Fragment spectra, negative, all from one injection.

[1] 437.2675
Abundant (above 40% of base peak)	78.9589 [O3P-], 152.9959 [C3H6O5P-]
Less abundant (10-40%)	437.2661 [C21H42O7P- (precursor)]
Low abundance (below 10%)	96.9696 [H2O4P-], 171.0063 [C3H8O6P-], 283.2645 [C18H35O2-]
Annotation: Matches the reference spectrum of LPA 18:0: C21H43O7P, ion [M-H]-.

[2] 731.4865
Abundant (above 40% of base peak)	279.2330 [C18H31O2-], 731.4874 [C39H72O10P- (precursor)]
Less abundant (10-40%)	255.2331 [C16H31O2-], 713.4771 [C39H70O9P- (H2O lost)]
Low abundance (below 10%)	78.9589 [O3P-], 138.9803 [C2H4O5P-], 152.9959 [C3H6O5P-], 281.2484 [C18H33O2-], 391.2249 [C19H36O6P-], 451.2463 [C21H40O8P-], 695.3608
Annotation: Likely formula C39H73O10P ([M-H]-, ion C39H72O10P-). Likely class: Glycerophospholipids.

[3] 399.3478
Abundant (above 40% of base peak)	399.3485 [C24H47O4- (precursor)]
Less abundant (10-40%)	72.9929 [C2HO3-]
Low abundance (below 10%)	59.0135 [C2H3O2-], 115.9207, 295.3007 [C20H39O-]
Annotation: Ion formula C24H47O4-; adduct and structure open.

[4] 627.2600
Abundant (above 40% of base peak)	177.0923 [C11H13O2-], 203.0716 [C12H11O3-], 221.0821 [C12H13O4-]
Less abundant (10-40%)	121.0297 [C7H5O2-], 325.1083 [C19H17O5-], 354.1108 [C20H18O6-•]
Low abundance (below 10%)	99.9258, 108.0218, 109.0297 [C6H5O2-], 116.9288, 159.0816 [C11H11O-], 175.0767 [C11H11O2-], 177.0197, 227.1078, 288.1369, 336.1004, 337.1085, 558.1902
Annotation: Likely formula C37H40O9 ([M-H]-, ion C37H39O9-).

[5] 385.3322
Abundant (above 40% of base peak)	385.3324 [C23H45O4- (precursor)]
Less abundant (10-40%)	72.9929 [C2HO3-]
Low abundance (below 10%)	75.0086 [C2H3O3-], 309.3167 [C21H41O- (C2H4O3 lost)]
Annotation: Likely formula C23H46O4 ([M-H]-, ion C23H45O4-). Likely class: Fatty Acyls.
Structure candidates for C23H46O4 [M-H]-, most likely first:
- CCCCCCCCCCCCCCCCCCCCC(O)C(O)C(=O)O (in silico): 0.06
- CC(C)CCCC(C)CCCC(C)CCCC(C)CCC(O)C(O)C(=O)O (in silico): 0.05
- other: 0.89

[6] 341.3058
Abundant (above 40% of base peak)	267.2696 [C18H35O- (C3H6O2 lost)], 295.3008 [C20H39O- (CH2O2 lost)], 341.3062 [C21H41O3- (precursor)]
Less abundant (10-40%)	269.2852 [C18H37O- (C3H4O2 lost)]
Annotation: Ion formula C21H41O3-; adduct and structure open.

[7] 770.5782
Abundant (above 40% of base peak)	770.5801 [C43H80NO10- (precursor)]
Less abundant (10-40%)	59.0135 [C2H3O2-], 71.0136 [C3H3O2-], 89.0243 [C3H5O3-], 101.0244 [C4H5O3-], 119.0349 [C4H7O4-], 590.5154 [C37H68NO4-]
Low abundance (below 10%)	58.0057, 72.9929 [C2HO3-], 85.0293 [C4H5O2-], 113.0244 [C5H5O3-], 126.0923 [C7H12NO-], 143.0347 [C6H7O4-], 161.0454 [C6H9O5-], 179.0560 [C6H11O6-], 253.2533 [C17H33O-], 299.2589 [C18H35O3-], 324.2902 [C20H38NO2-], 390.3379 [C25H44NO2-], 408.3481 [C25H46NO3-], 608.5261 [C37H70NO5-]
Annotation: Ion formula C43H80NO10-; adduct and structure open.

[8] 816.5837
Abundant (above 40% of base peak)	770.5792 [C43H80NO10- (CH2O2 lost)]
Less abundant (10-40%)	89.0244 [C3H5O3-]
Low abundance (below 10%)	59.0135 [C2H3O2-], 71.0136 [C3H3O2-], 101.0246 [C4H5O3-], 119.0351 [C4H7O4-], 279.2329 [C18H31O2-], 590.5153 [C37H68NO4-]
Annotation: Ion formula C44H82NO12-; adduct and structure open.

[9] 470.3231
Abundant (above 40% of base peak)	130.0875 [C6H12NO2-], 470.3234 [C24H44N3O6- (precursor)]
Less abundant (10-40%)	72.0453 [C3H6NO-], 185.1661 [C10H21N2O-], 242.1877 [C12H24N3O2-], 342.2033 [C16H28N3O5-]
Annotation: Likely formula C24H45N3O6 ([M-H]-, ion C24H44N3O6-).

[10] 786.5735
Abundant (above 40% of base peak)	59.0135 [C2H3O2-], 71.0137 [C3H3O2-], 78.9589, 89.0244 [C3H5O3-], 101.0245 [C4H5O3-], 119.0352 [C4H7O4-], 152.9960, 298.2753 [C18H36NO2-], 352.2863 [C21H38NO3-]
Annotation: Ion formula C43H80NO11-; adduct and structure open. Likely class: Sphingolipids.

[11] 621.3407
Abundant (above 40% of base peak)	255.2331 [C16H31O2-], 621.3386 [C30H54O11P- (precursor)]
Less abundant (10-40%)	78.9590 [O3P-], 136.9646 [C2H2O5P-], 152.9959 [C3H6O5P-], 171.1027 [C9H15O3-], 391.2255 [C19H36O6P-], 563.3357 [C28H52O9P- (C2H2O2 lost)]
Annotation: Likely formula C30H55O11P ([M-H]-, ion C30H54O11P-). Likely class: Glycerophospholipids.
Structure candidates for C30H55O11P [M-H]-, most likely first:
- CCCCCCCCCCCCCCCC(=O)OCC(COP(=O)(O)OCC(=O)O)OC(=O)CCCCCCCC=O (in silico): 0.13
- other: 0.87

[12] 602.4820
Abundant (above 40% of base peak)	602.4824 [C34H68NO5S- (precursor)]
Less abundant (10-40%)	79.9571, 80.9650 [HO3S-], 347.2261 [C18H35O4S-]
Low abundance (below 10%)	94.9806 [CH3O3S-], 364.2535 [C18H38NO4S-]
Annotation: Ion formula C34H68NO5S-; adduct and structure open. Likely class: Fatty Acyls.

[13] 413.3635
Abundant (above 40% of base peak)	413.3638 [C25H49O4- (precursor)]
Less abundant (10-40%)	72.9929 [C2HO3-]
Low abundance (below 10%)	75.0086 [C2H3O3-], 210.1135, 337.3468 [C23H45O- (C2H4O3 lost)]
Annotation: Ion formula C25H49O4-; adduct and structure open.

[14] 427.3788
Abundant (above 40% of base peak)	427.3794 [C26H51O4- (precursor)]
Less abundant (10-40%)	72.9929 [C2HO3-]
Low abundance (below 10%)	75.0086 [C2H3O3-]
Annotation: Likely formula C26H52O4 ([M-H]-, ion C26H51O4-). Likely class: Fatty Acyls.
Structure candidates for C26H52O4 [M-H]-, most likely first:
- 2,3-dihydroxyhexacosanoic acid, CCCCCCCCCCCCCCCCCCCCCCCC(O)C(O)C(=O)O: 0.35
- 2-(2-hydroxytetracosoxy)acetic acid, CCCCCCCCCCCCCCCCCCCCCCC(O)COCC(=O)O: 0.09
- 2,2-didodecoxyethene-1,1-diol, CCCCCCCCCCCCOC(OCCCCCCCCCCCC)=C(O)O: 0.04
- 2-(1-octoxyhexadecoxy)acetic acid, CCCCCCCCCCCCCCCC(OCCCCCCCC)OCC(=O)O: 0.04
- other: 0.48

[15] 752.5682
Abundant (above 40% of base peak)	59.0135 [C2H3O2-], 71.0137 [C3H3O2-], 89.0244 [C3H5O3-], 101.0245 [C4H5O3-], 119.0351 [C4H7O4-], 572.5057 [C37H66NO3-], 752.5692 [C43H78NO9- (precursor)]
Less abundant (10-40%)	58.0057, 72.9929 [C2HO3-], 85.0295 [C4H5O2-], 113.0245 [C5H5O3-], 143.0351 [C6H7O4-], 161.0459 [C6H9O5-], 179.0565 [C6H11O6-], 251.2385 [C17H31O-], 322.2755 [C20H36NO2-], 590.5162 [C37H68NO4-]
Low abundance (below 10%)	87.0089 [C3H3O3-], 95.0140 [C5H3O2-], 131.0351 [C5H7O4-], 149.0456 [C5H9O5-], 297.2439 [C18H33O3-]
Annotation: Ion formula C43H78NO9-; adduct and structure open.

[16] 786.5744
Abundant (above 40% of base peak)	740.5690 [C42H78NO9- (CH2O2 lost)]
Low abundance (below 10%)	253.2539 [C17H33O-], 560.5051 [C36H66NO3-]
Annotation: Ion formula C43H80NO11-; adduct and structure open. Likely class: Sphingolipids.

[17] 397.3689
Abundant (above 40% of base peak)	351.3638 [C24H47O- (CH2O2 lost)], 397.3693 [C25H49O3- (precursor)]
Low abundance (below 10%)	323.3323 [C22H43O- (C3H6O2 lost)], 349.3477 [C24H45O- (CH4O2 lost)]
Annotation: Ion formula C25H49O3-; adduct and structure open. Likely class: Fatty Acyls.

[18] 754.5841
Abundant (above 40% of base peak)	59.0135 [C2H3O2-], 71.0136 [C3H3O2-], 89.0244 [C3H5O3-], 101.0245 [C4H5O3-], 119.0351 [C4H7O4-], 574.5208 [C37H68NO3-], 754.5851 [C43H80NO9- (precursor)]
Less abundant (10-40%)	58.0057, 72.9929 [C2HO3-], 85.0294 [C4H5O2-], 113.0246 [C5H5O3-], 143.0351 [C6H7O4-], 179.0564 [C6H11O6-], 253.2540 [C17H33O-], 299.2594 [C18H35O3-], 592.5319 [C37H70NO4-]
Low abundance (below 10%)	83.0136 [C4H3O2-], 87.0087 [C3H3O3-], 95.0139 [C5H3O2-], 131.0353 [C5H7O4-], 161.0458 [C6H9O5-], 324.2908 [C20H38NO2-]
Annotation: Ion formula C43H80NO9-; adduct and structure open. Likely class: Sphingolipids.

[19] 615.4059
Abundant (above 40% of base peak)	555.3848 [C38H51O3- (C2H4O2 lost)], 571.4164 [C39H55O3- (CO2 lost)], 597.3954 [C40H53O4- (H2O lost)]
Annotation: Ion formula C40H55O5-; adduct and structure open. Likely class: Prenol lipids.

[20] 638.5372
Abundant (above 40% of base peak)	592.5318 [C37H70NO4- (CH2O2 lost)]
Less abundant (10-40%)	253.2535 [C17H33O-]
Low abundance (below 10%)	69.0344, 281.2484
Annotation: Ion formula C38H72NO6-; adduct and structure open.

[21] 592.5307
Abundant (above 40% of base peak)	592.5313 [C37H70NO4- (precursor)]
Less abundant (10-40%)	253.2538 [C17H33O-]
Low abundance (below 10%)	281.2486 [C18H33O2-], 299.2588 [C18H35O3-], 324.2912 [C20H38NO2-], 340.2856 [C20H38NO3-]
Annotation: Ion formula C37H70NO4-; adduct and structure open.

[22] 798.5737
Abundant (above 40% of base peak)	752.5689 [C43H78NO9- (CH2O2 lost)]
Less abundant (10-40%)	369.3009 [C22H41O4-], 370.3044
Annotation: Ion formula C44H80NO11-; adduct and structure open.

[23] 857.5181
Abundant (above 40% of base peak)	279.2331 [C18H31O2-], 857.5199 [C45H78O13P- (precursor)]
Less abundant (10-40%)	78.9589 [O3P-], 241.0121 [C6H10O8P-]
Low abundance (below 10%)	152.9960 [C3H6O5P-]
Annotation: Likely formula C45H79O13P ([M-H]-, ion C45H78O13P-). Likely class: Glycerophospholipids.

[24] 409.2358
Abundant (above 40% of base peak)	152.9958 [C3H6O5P-], 409.2359 [C19H38O7P- (precursor)]
Less abundant (10-40%)	78.9589 [O3P-]
Low abundance (below 10%)	96.9696, 171.0063, 255.2334
Annotation: Ion formula C19H38O7P-; adduct and structure open. Likely class: Glycerophospholipids. May be an in-source fragment.
